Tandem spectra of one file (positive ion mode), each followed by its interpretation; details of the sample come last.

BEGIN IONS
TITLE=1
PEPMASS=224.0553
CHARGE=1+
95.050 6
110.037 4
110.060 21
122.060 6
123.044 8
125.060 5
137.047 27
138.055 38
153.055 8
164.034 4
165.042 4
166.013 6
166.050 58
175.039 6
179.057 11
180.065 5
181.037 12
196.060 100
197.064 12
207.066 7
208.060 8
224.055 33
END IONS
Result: The ion is C10H10NO5+. May be an in-source fragment. It comes off at 128 s.
Assigned peaks: 95.050 C6H7O+ | 110.060 C6H8NO+ | 122.060 C7H8NO+ | 123.044 C7H7O2+ | 125.060 C7H9O2+ loss of C3HNO3 | 137.047 C7H7NO2+• | 138.055 C7H8NO2+ loss of C3H2O3 | 153.055 C8H9O3+ loss of C2HNO2 | 164.034 C8H6NO3+ loss of C2H4O2 | 166.013 C7H4NO4+ loss of C3H6O | 166.050 C8H8NO3+ loss of C2H2O2 | 179.057 C9H9NO3+• | 180.065 C9H10NO3+ loss of CO2 | 181.037 C8H7NO4+• | 196.060 C9H10NO4+ loss of CO | 224.055 C10H10NO5+ (precursor)

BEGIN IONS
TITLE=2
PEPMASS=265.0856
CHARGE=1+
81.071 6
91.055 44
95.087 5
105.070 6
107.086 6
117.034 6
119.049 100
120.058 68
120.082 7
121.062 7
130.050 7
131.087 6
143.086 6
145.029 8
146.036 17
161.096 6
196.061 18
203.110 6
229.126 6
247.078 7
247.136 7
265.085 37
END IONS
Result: Best ion formula, uncertain: C17H13O3+. It comes off at 131 s.
Assigned peaks: 91.055 C7H7+ | 117.034 C8H5O+ | 119.049 C8H7O+ | 120.058 C8H8O+• | 145.029 C9H5O2+ | 146.036 C9H6O2+• | 265.085 C17H13O3+ (precursor)

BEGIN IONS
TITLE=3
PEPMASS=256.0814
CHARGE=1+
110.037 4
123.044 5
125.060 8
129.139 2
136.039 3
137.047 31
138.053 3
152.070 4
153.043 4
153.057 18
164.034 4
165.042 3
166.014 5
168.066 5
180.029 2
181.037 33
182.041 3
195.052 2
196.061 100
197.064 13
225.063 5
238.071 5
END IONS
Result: C11H14NO6+; most likely C11H13NO6 as [M+H]+. No structure assigned. It comes off at 131 s.
Assigned peaks: 123.044 C7H7O2+ | 125.060 C7H9O2+ | 137.047 C7H7NO2+• | 164.034 C8H6NO3+ loss of C3H8O3 | 166.014 C7H4NO4+ loss of C4H10O2 | 168.066 C8H10NO3+ loss of C3H4O3 | 181.037 C8H7NO4+• | 196.061 C9H10NO4+ loss of C2H4O2 | 238.071 C11H12NO5+ loss of H2O

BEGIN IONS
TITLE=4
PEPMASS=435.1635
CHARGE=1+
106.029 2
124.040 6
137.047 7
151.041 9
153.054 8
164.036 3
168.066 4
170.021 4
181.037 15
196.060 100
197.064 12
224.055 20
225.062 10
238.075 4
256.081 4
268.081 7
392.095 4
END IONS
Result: C17H27N2O11+; most likely C17H23NO11 as [M+NH4]+. No structure assigned. It comes off at 131 s.
Assigned peaks: 124.040 C6H6NO2+ | 153.054 C8H9O3+ | 168.066 C8H10NO3+ | 181.037 C8H7NO4+• | 196.060 C9H10NO4+ | 224.055 C10H10NO5+ | 225.062 C7H13O8+ | 268.081 C12H14NO6+
Candidates for C17H23NO11 [M+NH4]+, with the chance of each: HDM2BOA-glucoside, COc1ccc2c(c1OC)OC(OC1OC(CO)C(O)C(O)C1O)C(=O)N2OC, p=0.48 | other, p=0.52

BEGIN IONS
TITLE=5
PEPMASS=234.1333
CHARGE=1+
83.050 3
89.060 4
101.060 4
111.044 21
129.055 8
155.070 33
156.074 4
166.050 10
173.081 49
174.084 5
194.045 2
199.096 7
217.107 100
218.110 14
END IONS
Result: The ion is C10H20NO5+. It comes off at 134 s.
Assigned peaks: 101.060 C5H9O2+ | 111.044 C6H7O2+ | 129.055 C6H9O3+ | 155.070 C8H11O3+ loss of C2H9NO2 | 173.081 C8H13O4+ loss of C2H7NO | 199.096 C10H15O4+ loss of H2O + NH3 | 217.107 C10H17O5+ loss of NH3

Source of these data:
Sample origin: Zea mays
Instrument: Q-Exactive
Study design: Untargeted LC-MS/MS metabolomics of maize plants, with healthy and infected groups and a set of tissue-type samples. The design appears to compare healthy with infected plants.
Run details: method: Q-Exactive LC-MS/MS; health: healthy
Project: 3D-Maize I
Tags: Maize, Metabolomics, LC-MS/MS
